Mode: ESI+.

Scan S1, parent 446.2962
	86.097[34]
	87.044[104] C4H7O2+
	89.060[999] C4H9O2+
	131.070[46] C6H11O3+
	133.086[719] C6H13O3+
	175.097[32]
	177.112[242] C8H17O4+
	221.139[41] C10H21O5+
	229.155[35]
	235.154[26]
	239.149[30]
	382.197[40]
	429.270[135] C19H41O10+ loss of NH3
Result: Likely formula C19H40O10 ([M+NH4]+, ion C19H44NO10+). Class: Organooxygen compounds. RT 140 s.
Candidates for C19H40O10 [M+NH4]+, with the chance of each: CC(O)COCCOCCOCCOCCOCCOCCOCCOCCO 0.27; CC(CO)OCCOCCOCCOCCOCCOCCOCCOCCO (in silico) 0.09; nonaethylene glycol monomethyl ether, COCCOCCOCCOCCOCCOCCOCCOCCOCCO 0.07; OCCCOCCOCCOCCOCCOCCOCCOCCOCCO (in silico) 0.04; something else 0.53

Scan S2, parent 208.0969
	120.081[999] C8H10N+ phenylalanine immonium
	162.091[141] C10H12NO+ loss of CH2O2
	166.086[305] C9H12NO2+ loss of C2H2O
Result: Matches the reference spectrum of N-acetylphenylalanine. Formula C11H13NO3, ion [M+H]+, structure C(=O)(O)C(Cc1ccccc1)N=C(C)O. Class: Organic acids and derivatives > Carboxylic acids and derivatives. RT 141 s.

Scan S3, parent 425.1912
	81.034[35]
	84.081[132] C5H10N+
	86.096[40] C5H12N+
	112.076[999] C6H10NO+
	116.071[26]
	142.086[22]
	162.091[20]
	169.134[33]
	178.086[25]
	183.150[50] C10H19N2O+
	196.097[51] C10H14NO3+
	197.128[46] C10H17N2O2+
	211.145[60] C11H19N2O2+
	214.107[61] C10H16NO4+
	215.139[85] C10H19N2O3+
	224.093[31]
	232.118[75] C10H18NO5+
	259.144[30]
	263.139[249] C14H19N2O3+
	305.149[625] C16H21N2O4+
	310.211[33]
	341.150[20]
	389.171[384] C20H25N2O6+ loss of 2 H2O
	407.181[37]
	425.193[48] C20H29N2O8+ precursor
Result: Likely formula C20H28N2O8 ([M+H]+, ion C20H29N2O8+). Class: Carboxylic acids and derivatives. RT 141 s.

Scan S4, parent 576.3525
	86.096[96] C5H12N+
	110.071[794] C5H8N3+
	116.071[343] C5H10NO2+
	138.066[121] C6H8N3O+
	166.061[36]
	178.134[313] C10H16N3+
	183.149[838] C10H19N2O+
	206.129[77] C11H16N3O+
	211.144[883] C11H19N2O2+
	223.155[933] C11H19N4O+
	229.155[91] C11H21N2O3+
	234.124[33]
	251.150[999]
	326.207[483]
	433.292[31]
	439.294[36]
	461.287[172] C23H37N6O4+
	576.351[316] C28H46N7O6+ precursor
Result: Likely formula C28H45N7O6 ([M+H]+, ion C28H46N7O6+). Class: Polypeptides. RT 141 s.
Candidates for C28H45N7O6 [M+H]+, with the chance of each: CC(C)CC(NC(=O)C1CCCN1C(=O)C(CC(C)C)NC(=O)C(N)Cc1cnc[nH]1)C(=O)N1CCCC1C(=O)O 0.30; CC(C)CC(N)C(=O)NC(Cc1cnc[nH]1)C(=O)N1CCCC1C(=O)NC(CC(C)C)C(=O)N1CCCC1C(=O)O (in silico) 0.04; something else 0.66

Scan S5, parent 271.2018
	86.096[20]
	116.071[49] C5H10NO2+
	121.065[27]
	126.128[322] C8H16N+
	158.118[110] C8H16NO2+
	165.088[50]
	172.133[999] C9H18NO2+ loss of C5H9NO
	271.202[53] C14H27N2O3+ precursor
Result: Likely formula C14H26N2O3 ([M+H]+, ion C14H27N2O3+). Class: Carboxylic acids and derivatives. RT 142 s.

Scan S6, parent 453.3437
	96.081[98] C6H10N+
	113.107[54] C6H13N2+
	114.091[256] C6H12NO+
	120.081[15]
	208.180[15]
	209.165[307] C12H21N2O+
	226.192[105] C12H24N3O+
	227.175[49] C12H23N2O2+
	228.159[85] C12H22NO3+
	321.264[23]
	322.249[310] C18H32N3O2+
	339.276[39] C18H35N4O2+
	340.260[41] C18H34N3O3+
	435.333[669] C24H43N4O3+ loss of H2O
	453.343[999] C24H45N4O4+ precursor
Result: The ion is C24H45N4O4+. Class: Lactams. RT 142 s.

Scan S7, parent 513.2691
	86.096[11]
	110.071[39] C5H8N3+
	136.075[19] C8H10NO+
	138.053[89] C5H9NNaO2+
	158.058[32] C8H9NNaO+
	158.117[11]
	204.063[20] C9H11NNaO3+
	215.139[10]
	229.154[11]
	237.121[12]
	251.137[37]
	279.134[32] C14H19N2O4+
	303.131[187]
	350.205[14]
	400.184[461] C19H27N3NaO5+
	406.219[13]
	513.268[999] C25H38N4NaO6+ precursor
Result: Likely formula C25H38N4O6 ([M+Na]+, ion C25H38N4NaO6+). RT 144 s.
Candidates for C25H38N4O6 [M+Na]+, with the chance of each: tyrosyl-l-valyl-l-prolyl-l-leucine, CC(C)CC(NC(=O)C1CCCN1C(=O)C(NC(=O)C(N)Cc1ccc(O)cc1)C(C)C)C(=O)O 0.20; CCC(C)C(NC(=O)C1CCCN1C(=O)C(NC(=O)C(N)Cc1ccc(O)cc1)C(C)C)C(=O)O (in silico) 0.03; something else 0.77

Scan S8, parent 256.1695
	79.054[13]
	86.096[19]
	91.054[91] C7H7+
	93.070[39] C7H9+
	100.076[45] C5H10NO+
	103.054[70] C8H7+
	107.049[35] C7H7O+
	108.081[111] C7H10N+
	120.081[20]
	121.065[621] C8H9O+
	128.071[228]
	131.049[66] C9H7O+
	136.112[551] C9H14N+
	184.133[48]
	210.105[106] C15H14O+•
	210.128[14]
	232.928[15]
	238.142[21]
	238.181[17]
	256.170[999] C17H22NO+ precursor
Result: The ion is C17H22NO+. RT 144 s.

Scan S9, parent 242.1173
	81.070[35]
	84.081[38]
	86.097[297]
	100.076[38]
	105.070[43] C8H9+
	111.044[36]
	114.091[31]
	116.071[46] C5H10NO2+
	120.081[34]
	127.075[112] C7H11O2+
	128.071[39]
	129.102[34]
	130.065[47] C9H8N+
	138.128[34]
	140.107[80]
	140.143[236]
	154.159[118]
	167.073[166] C12H9N+•
	168.081[554] C12H10N+ loss of C3H6O2
	168.138[85]
	170.154[51]
	181.090[39]
	182.097[824] C13H12N+ loss of C2H4O2
	183.105[36]
	186.149[108]
	196.112[999] C14H14N+ loss of CH2O2
	196.169[47]
	197.071[53]
	200.107[50] C13H14NO+ loss of C2H2O
	214.144[240]
	224.107[216] C15H14NO+ loss of H2O
	224.128[75]
	224.165[95]
	224.201[99]
	225.066[33]
	242.118[952] C15H16NO2+ precursor
Result: The ion is C15H16NO2+. RT 144 s.

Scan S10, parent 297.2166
	98.097[43] C6H12N+
	101.060[38] C5H9O2+
	110.097[22]
	111.044[36] C6H7O2+
	117.091[37] C6H13O2+
	118.094[20]
	132.081[45] C9H10N+
	133.084[59]
	142.086[30]
	152.143[767] C10H18N+
	156.138[15]
	163.087[80] C9H11N2O+
	168.162[28]
	169.170[438] C10H21N2+
	178.086[28]
	179.090[48]
	181.098[21]
	183.114[25]
	197.128[32] C10H17N2O2+
	232.927[17]
	252.189[62]
	261.196[92] C16H25N2O+ loss of 2 H2O
	262.180[39] C16H24NO2+ loss of H2O + NH3
	279.206[271] C16H27N2O2+ loss of H2O
	280.190[93] C16H26NO3+ loss of NH3
	297.217[999] C16H29N2O3+ precursor
Result: The ion is C16H29N2O3+. RT 145 s.
Candidates for C16H28N2O3 [M+H]+, with the chance of each: O=C(O)CCCCC(=O)NCC1CCCN2CCCCC12 0.10; something else 0.90

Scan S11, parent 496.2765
	86.097[28]
	114.091[21]
	115.087[28]
	169.061[29]
	183.076[107] C8H11N2O3+
	183.149[602] C10H19N2O+
	211.144[56] C11H19N2O2+
	238.119[49] C11H16N3O3+
	266.113[559] C12H16N3O4+
	328.223[49] C16H30N3O4+
	351.203[999] C17H27N4O4+
	379.198[180] C18H27N4O5+
	450.270[26]
	496.278[61] C23H38N5O7+ precursor
Result: Likely formula C23H37N5O7 ([M+H]+, ion C23H38N5O7+). Class: Polypeptides. RT 146 s.
Candidates for C23H37N5O7 [M+H]+, with the chance of each: CCC(C)C(NC(=O)C1CCCN1C(=O)CNC(=O)C1CCC(=O)N1)C(=O)NC(C(=O)O)C(C)C (in silico) 0.15; CC(C)CC(NC(=O)C1CCCN1C(=O)CNC(=O)C1CCC(=O)N1)C(=O)NC(C(=O)O)C(C)C (in silico) 0.04; something else 0.81

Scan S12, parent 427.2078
	85.028[28]
	86.097[126] C5H12N+
	114.091[999] C6H12NO+
	120.081[46] C8H10N+
	150.091[57] C9H12NO+
	166.086[96] C9H12NO2+
	169.134[34]
	208.097[76] C11H14NO3+
	215.139[55] C10H19N2O3+
	216.124[55] C10H18NO4+
	225.069[25]
	244.097[28]
	261.159[78] C15H21N2O2+
	265.155[126] C14H21N2O3+
	289.154[45] C16H21N2O3+
	307.165[478] C16H23N2O4+
	343.166[122] C19H23N2O4+ loss of CH8O4
Result: Likely formula C20H30N2O8 ([M+H]+, ion C20H31N2O8+). RT 147 s.

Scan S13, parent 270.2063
	86.097[35]
	88.039[134] C3H6NO2+
	98.097[376] C6H12N+
	116.107[383] C6H14NO+
	144.102[999] C7H14NO2+
	252.196[38]
	270.206[44] C15H28NO3+ precursor
Result: Likely formula C15H27NO3 ([M+H]+, ion C15H28NO3+). Class: Carboxylic acids and derivatives. RT 148 s.
Candidates for C15H27NO3 [M+H]+, with the chance of each: CC(C)CC(NCCC(=O)C1CCCCC1)C(=O)O (in silico) 0.19; something else 0.81

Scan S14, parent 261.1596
	88.039[122] C3H6NO2+
	118.065[43] C8H8N+
	130.086[342] C6H12NO2+
	132.081[999] C9H10N+
	144.081[77] C10H10N+
	146.060[401] C9H8NO+
	170.060[24]
	188.071[902] C11H10NO2+ loss of C4H11N
	215.155[27]
	261.160[311] C15H21N2O2+ precursor
Result: The ion is C15H21N2O2+. Class: Indoles and derivatives. RT 148 s.

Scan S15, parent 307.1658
	84.081[22]
	86.097[258] C5H12N+
	91.054[21]
	96.081[73] C6H10N+
	98.096[33]
	105.070[24]
	114.091[999] C6H12NO+
	120.081[552] C8H10N+
	132.081[104] C9H10N+
	142.086[30]
	144.081[45] C10H10N+
	145.043[21]
	146.060[31]
	160.076[91] C10H10NO+
	160.097[24]
	162.092[80] C10H12NO+
	166.086[138] C9H12NO2+
	174.128[181] C12H16N+
	178.087[24]
	189.102[77] C11H13N2O+
	206.081[94] C11H12NO3+
	207.113[175] C11H15N2O2+
	207.149[49] C12H19N2O+
	220.133[511] C13H18NO2+ loss of C3H5NO2
	235.108[294] C12H15N2O3+ loss of C4H8O
	261.160[228] C15H21N2O2+ loss of CH2O2
	289.131[21]
	307.165[967] C16H23N2O4+ precursor
Result: The ion is C16H23N2O4+. Class: Carboxylic acids and derivatives. May be an in-source fragment of S12. RT 150 s.

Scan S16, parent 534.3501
	87.044[132] C4H7O2+
	89.060[999] C4H9O2+
	131.070[59] C6H11O3+
	133.086[773] C6H13O3+
	175.096[35] C8H15O4+
	177.112[257] C8H17O4+
	221.139[36] C10H21O5+
	239.149[27]
	283.174[37]
	447.349[26]
	517.320[62] C23H49O12+ loss of NH3
	534.349[24] C23H52NO12+ precursor
Result: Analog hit: undecaethylene glycol | OCCOCCOCCOCCOCCOCCOCCOCCOCCOCCOCCO | [M+NH4]+ | delta +14.0157 | +CH2. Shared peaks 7, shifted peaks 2. Ion C23H52NO12+, neutral C23H48O12. Probably one more CH2 (methylated form or homolog); the site is not known. Treat the relationship as a lead only. RT 151 s.

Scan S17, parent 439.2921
	84.081[90] C5H10N+
	86.097[356] C5H12N+
	98.060[142] C5H8NO+
	98.096[26]
	116.071[36]
	126.055[140] C6H8NO2+
	140.143[201] C9H18N+
	141.102[35]
	169.133[29]
	169.171[27]
	181.134[248] C10H17N2O+
	183.149[610] C10H19N2O+
	195.113[40]
	197.165[323] C11H21N2O+
	209.128[84] C11H17N2O2+
	211.144[680] C11H19N2O2+
	215.139[687] C10H19N2O3+
	225.160[304] C12H21N2O2+
	229.155[743] C11H21N2O3+
	308.197[33]
	324.227[43] C17H30N3O3+
	326.207[999] C16H28N3O4+
	439.293[343] C22H39N4O5+ precursor
Result: Likely formula C22H38N4O5 ([M+H]+, ion C22H39N4O5+). RT 151 s.
Candidates for C22H38N4O5 [M+H]+, with the chance of each: CC(C)CC(N)C(=O)N1CCCC1C(=O)N1CCCC1C(=O)NC(CC(C)C)C(=O)O 0.12; CCC(C)C(NC(=O)C1CCCN1C(=O)C1CCCN1C(=O)C(N)CC(C)C)C(=O)O (in silico) 0.07; CCC(C)C(N)C(=O)N1CCCC1C(=O)N1CCCC1C(=O)NC(C(=O)O)C(C)CC (in silico) 0.04; something else 0.77

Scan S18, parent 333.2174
	83.049[16] C5H7O+
	86.097[6]
	114.055[146] C5H8NO2+
	116.071[77] C5H10NO2+
	136.112[236] C9H14N+
	152.107[15] C9H14NO+
	154.123[12] C9H16NO+
	170.118[9]
	198.112[6]
	269.187[6]
	333.217[999] C19H29N2O3+ precursor
Result: The ion is C19H29N2O3+. RT 152 s.

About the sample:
Organism: Amycolatopsis
Acquired on: Q-Exactive
Study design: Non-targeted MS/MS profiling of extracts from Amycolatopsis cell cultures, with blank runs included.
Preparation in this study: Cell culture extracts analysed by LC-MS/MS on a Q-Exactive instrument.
Method: Q-Exactive LC-MS/MS
Material: cell culture extract
Study: Amycolatopsis Extracts
Keywords: Amycolatopsis, LC-MS/MS, extracts
